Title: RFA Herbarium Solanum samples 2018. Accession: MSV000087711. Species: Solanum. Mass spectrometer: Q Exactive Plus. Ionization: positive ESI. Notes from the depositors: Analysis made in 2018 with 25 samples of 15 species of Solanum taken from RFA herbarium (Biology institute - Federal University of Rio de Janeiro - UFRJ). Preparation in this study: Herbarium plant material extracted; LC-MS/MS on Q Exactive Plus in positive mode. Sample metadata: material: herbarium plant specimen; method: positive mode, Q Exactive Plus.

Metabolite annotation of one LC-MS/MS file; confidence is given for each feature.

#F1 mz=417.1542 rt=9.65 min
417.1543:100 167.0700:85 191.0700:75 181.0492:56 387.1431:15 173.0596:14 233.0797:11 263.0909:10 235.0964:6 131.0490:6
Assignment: Ion formula C22H25O8+; adduct and structure open. Class: Furanoid lignans. Confidence 1.00.
Fragment ions: 417.1543 C22H25O8+ precursor | 387.1431 C21H23O7+ (CH2O lost) | 263.0909 C14H15O5+ | 235.0964 C13H15O4+ | 191.0700 C11H11O3+ | 181.0492 C9H9O4+ | 173.0596 C11H9O2+ | 167.0700 C9H11O3+ | 131.0490 C9H7O+

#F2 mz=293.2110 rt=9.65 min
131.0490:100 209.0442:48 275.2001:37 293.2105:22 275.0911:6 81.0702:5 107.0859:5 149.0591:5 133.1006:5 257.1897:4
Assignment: Ion formula C18H29O3+; adduct and structure open. Confidence 0.98.
Fragment ions: 293.2105 C18H29O3+ precursor | 275.2001 C18H27O2+ (H2O lost) | 257.1897 C18H25O+ (2 H2O lost) | 149.0591 C9H9O2+ | 133.1006 C10H13+ | 131.0490 C9H7O+ | 107.0859 C8H11+ | 81.0702 C6H9+

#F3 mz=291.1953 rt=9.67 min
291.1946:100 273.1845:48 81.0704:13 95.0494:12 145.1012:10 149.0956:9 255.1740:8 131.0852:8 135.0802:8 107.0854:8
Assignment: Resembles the [M+H-2H2O]+ spectrum of FA 18:2;O3 (m/z 293.2111); the precursor differs by -H2. That gives C18H27O3+. Treat the relationship as a lead only.
Fragment ions: 291.1946 C18H27O3+ precursor | 273.1845 C18H25O2+ (H2O lost) | 255.1740 C18H23O+ (2 H2O lost) | 149.0956 C10H13O+ | 145.1012 C11H13+ | 135.0802 C9H11O+ | 131.0852 C10H11+ | 107.0854 C8H11+ | 95.0494 C6H7O+ | 81.0704 C6H9+

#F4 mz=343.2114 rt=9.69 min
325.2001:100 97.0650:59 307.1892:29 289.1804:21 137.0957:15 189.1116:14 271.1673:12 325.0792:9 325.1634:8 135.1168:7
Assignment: Ion formula C18H31O6+; adduct and structure open. Confidence 0.98.
Fragment ions: 325.2001 C18H29O5+ (H2O lost) | 289.1804 C18H25O3+ (3 H2O lost) | 189.1116 C9H17O4+ | 137.0957 C9H13O+ | 135.1168 C10H15+ | 97.0650 C6H9O+

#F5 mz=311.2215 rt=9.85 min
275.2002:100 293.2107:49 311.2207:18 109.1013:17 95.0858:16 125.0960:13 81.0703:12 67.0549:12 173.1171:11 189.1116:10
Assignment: Ion formula C18H31O4+; adduct and structure open. Confidence 1.00.
Fragment ions: 311.2207 C18H31O4+ precursor | 293.2107 C18H29O3+ (H2O lost) | 275.2002 C18H27O2+ (2 H2O lost) | 189.1116 C9H17O4+ | 173.1171 C9H17O3+ | 125.0960 C8H13O+ | 109.1013 C8H13+ | 95.0858 C7H11+ | 81.0703 C6H9+ | 67.0549 C5H7+

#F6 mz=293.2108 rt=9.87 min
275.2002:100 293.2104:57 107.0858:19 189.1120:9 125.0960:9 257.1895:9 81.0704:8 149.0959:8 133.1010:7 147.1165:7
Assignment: Ion formula C18H29O3+; adduct and structure open. Confidence 0.99.
Fragment ions: 293.2104 C18H29O3+ precursor | 275.2002 C18H27O2+ (H2O lost) | 257.1895 C18H25O+ (2 H2O lost) | 149.0959 C10H13O+ | 147.1165 C11H15+ | 133.1010 C10H13+ | 125.0960 C8H13O+ | 107.0858 C8H11+ | 81.0704 C6H9+

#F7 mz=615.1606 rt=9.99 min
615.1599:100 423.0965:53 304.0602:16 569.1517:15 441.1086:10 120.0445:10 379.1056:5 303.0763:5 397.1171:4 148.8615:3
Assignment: Unassigned.

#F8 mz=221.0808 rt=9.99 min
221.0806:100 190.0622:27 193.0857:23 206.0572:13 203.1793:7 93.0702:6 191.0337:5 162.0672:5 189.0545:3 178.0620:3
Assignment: Ion formula C12H13O4+; adduct and structure open. Class: Cinnamic acids and derivatives. Confidence 1.00.
Fragment ions: 221.0806 C12H13O4+ precursor | 206.0572 C11H10O4+• | 193.0857 C11H13O3+ (CO lost) | 191.0337 C10H7O4+ (C2H6 lost) | 190.0622 C11H10O3+• | 189.0545 C11H9O3+ (CH4O lost) | 178.0620 C10H10O3+• | 162.0672 C10H10O2+• | 93.0702 C7H9+

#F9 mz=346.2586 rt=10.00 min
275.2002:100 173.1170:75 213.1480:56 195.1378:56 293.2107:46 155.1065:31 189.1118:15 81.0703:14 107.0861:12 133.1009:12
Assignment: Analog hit: FA 18:1;O3 | [M+NH4]+ | delta -2.0157 | -H2. Formula C18H32O5, [M+NH4]+. The formula is firmer than the structure.
Fragment ions: 293.2107 C18H29O3+ (2 H2O + NH3 lost) | 275.2002 C18H27O2+ (H9NO3 lost) | 213.1480 C12H21O3+ | 173.1170 C9H17O3+ | 155.1065 C9H15O2+ | 133.1009 C10H13+ | 107.0861 C8H11+

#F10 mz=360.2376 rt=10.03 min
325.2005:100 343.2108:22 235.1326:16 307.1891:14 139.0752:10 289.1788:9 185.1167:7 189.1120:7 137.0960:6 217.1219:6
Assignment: C18H34NO6+; most likely C18H30O6 as [M+NH4]+. No structure assigned. Confidence 0.98.
Fragment ions: 343.2108 C18H31O6+ (NH3 lost) | 325.2005 C18H29O5+ (H2O + NH3 lost) | 289.1788 C18H25O3+ (H9NO3 lost) | 189.1120 C9H17O4+ | 185.1167 C10H17O3+ | 139.0752 C8H11O2+ | 137.0960 C9H13O+

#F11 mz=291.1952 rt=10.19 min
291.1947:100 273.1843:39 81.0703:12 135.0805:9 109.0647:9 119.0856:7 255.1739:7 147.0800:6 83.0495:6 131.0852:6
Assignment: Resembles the [M+H-2H2O]+ spectrum of FA 18:2;O3 (m/z 293.2111); the precursor differs by -H2. That gives C18H27O3+. The scaffold is a hypothesis.
Fragment ions: 291.1947 C18H27O3+ precursor | 273.1843 C18H25O2+ (H2O lost) | 255.1739 C18H23O+ (2 H2O lost) | 147.0800 C10H11O+ | 135.0805 C9H11O+ | 131.0852 C10H11+ | 119.0856 C9H11+ | 109.0647 C7H9O+ | 81.0703 C6H9+

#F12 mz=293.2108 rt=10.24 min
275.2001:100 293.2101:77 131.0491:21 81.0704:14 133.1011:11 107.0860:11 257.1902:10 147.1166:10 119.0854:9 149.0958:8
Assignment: Ion formula C18H29O3+; adduct and structure open. Confidence 0.99.
Fragment ions: 293.2101 C18H29O3+ precursor | 275.2001 C18H27O2+ (H2O lost) | 257.1902 C18H25O+ (2 H2O lost) | 149.0958 C10H13O+ | 147.1166 C11H15+ | 133.1011 C10H13+ | 131.0491 C9H7O+ | 119.0854 C9H11+ | 107.0860 C8H11+ | 81.0704 C6H9+

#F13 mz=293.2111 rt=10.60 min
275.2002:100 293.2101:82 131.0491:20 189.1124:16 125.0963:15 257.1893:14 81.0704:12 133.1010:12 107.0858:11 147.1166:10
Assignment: Ion formula C18H29O3+; adduct and structure open. Confidence 1.00.
Fragment ions: 293.2101 C18H29O3+ precursor | 275.2002 C18H27O2+ (H2O lost) | 257.1893 C18H25O+ (2 H2O lost) | 147.1166 C11H15+ | 133.1010 C10H13+ | 131.0491 C9H7O+ | 125.0963 C8H13O+ | 107.0858 C8H11+ | 81.0704 C6H9+

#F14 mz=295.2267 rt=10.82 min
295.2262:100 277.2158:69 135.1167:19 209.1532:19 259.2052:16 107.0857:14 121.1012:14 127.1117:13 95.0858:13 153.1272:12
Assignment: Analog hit: FA 18:2;O3 | [M+H-2H2O]+ | delta +2.0157 | +H2. That gives C18H31O3+. Treat the relationship as a lead only.
Fragment ions: 295.2262 C18H31O3+ precursor | 277.2158 C18H29O2+ (H2O lost) | 259.2052 C18H27O+ (2 H2O lost) | 153.1272 C10H17O+ | 135.1167 C10H15+ | 127.1117 C8H15O+ | 121.1012 C9H13+ | 107.0857 C8H11+ | 95.0858 C7H11+

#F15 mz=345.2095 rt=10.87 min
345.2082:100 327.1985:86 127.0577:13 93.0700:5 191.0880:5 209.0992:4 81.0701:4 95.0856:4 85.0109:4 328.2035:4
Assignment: Formula C18H32O4S ([M+H]+), rings plus double bonds: 3. No structure assigned.
Fragment ions: 345.2082 C18H33O4S+ precursor | 327.1985 C18H31O3S+ (H2O lost) | 127.0577 C7H11S+ | 95.0856 C7H11+ | 93.0700 C7H9+ | 85.0109 C4H5S+ | 81.0701 C6H9+

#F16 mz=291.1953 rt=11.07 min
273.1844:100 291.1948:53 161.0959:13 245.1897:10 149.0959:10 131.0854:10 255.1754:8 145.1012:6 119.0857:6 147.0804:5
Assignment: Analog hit: FA 18:2;O3 | [M+H-2H2O]+ | delta -2.0157 | -H2. Ion formula C18H27O3+. The formula is firmer than the structure.
Fragment ions: 291.1948 C18H27O3+ precursor | 273.1844 C18H25O2+ (H2O lost) | 245.1897 C17H25O+ (CH2O2 lost) | 161.0959 C11H13O+ | 149.0959 C10H13O+ | 147.0804 C10H11O+ | 145.1012 C11H13+ | 131.0854 C10H11+ | 119.0857 C9H11+

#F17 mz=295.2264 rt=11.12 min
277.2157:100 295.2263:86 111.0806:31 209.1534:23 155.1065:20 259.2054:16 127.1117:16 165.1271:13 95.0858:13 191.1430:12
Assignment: C18H31O3+; most likely C18H30O3 as [M+H]+. No structure assigned. Confidence 0.81.
Fragment ions: 295.2263 C18H31O3+ precursor | 277.2157 C18H29O2+ (H2O lost) | 259.2054 C18H27O+ (2 H2O lost) | 209.1534 C13H21O2+ (C5H10O lost) | 191.1430 C13H19O+ | 165.1271 C11H17O+ | 155.1065 C9H15O2+ | 127.1117 C8H15O+ | 111.0806 C7H11O+ | 95.0858 C7H11+

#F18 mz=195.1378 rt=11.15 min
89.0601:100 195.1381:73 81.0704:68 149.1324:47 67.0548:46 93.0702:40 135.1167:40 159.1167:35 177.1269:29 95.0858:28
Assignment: Ion formula C12H19O2+; adduct and structure open. Confidence 1.00.
Fragment ions: 195.1381 C12H19O2+ precursor | 177.1269 C12H17O+ (H2O lost) | 159.1167 C12H15+ (2 H2O lost) | 149.1324 C11H17+ (CH2O2 lost) | 135.1167 C10H15+ (C2H4O2 lost) | 95.0858 C7H11+ | 93.0702 C7H9+ | 81.0704 C6H9+ | 67.0548 C5H7+

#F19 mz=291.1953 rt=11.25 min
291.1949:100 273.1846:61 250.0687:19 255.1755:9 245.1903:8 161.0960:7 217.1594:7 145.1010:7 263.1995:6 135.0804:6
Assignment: Ion formula C18H27O3+; adduct and structure open. Confidence 1.00.
Fragment ions: 291.1949 C18H27O3+ precursor | 273.1846 C18H25O2+ (H2O lost) | 245.1903 C17H25O+ (CH2O2 lost) | 217.1594 C15H21O+ (C3H6O2 lost) | 161.0960 C11H13O+ | 145.1010 C11H13+ | 135.0804 C9H11O+

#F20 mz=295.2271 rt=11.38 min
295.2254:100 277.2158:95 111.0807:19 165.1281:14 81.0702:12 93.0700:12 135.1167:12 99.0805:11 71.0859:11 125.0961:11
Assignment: Ion formula C18H31O3+; adduct and structure open. Confidence 1.00.
Fragment ions: 295.2254 C18H31O3+ precursor | 277.2158 C18H29O2+ (H2O lost) | 165.1281 C11H17O+ | 135.1167 C10H15+ | 125.0961 C8H13O+ | 111.0807 C7H11O+ | 99.0805 C6H11O+ | 93.0700 C7H9+ | 81.0702 C6H9+ | 71.0859 C5H11+
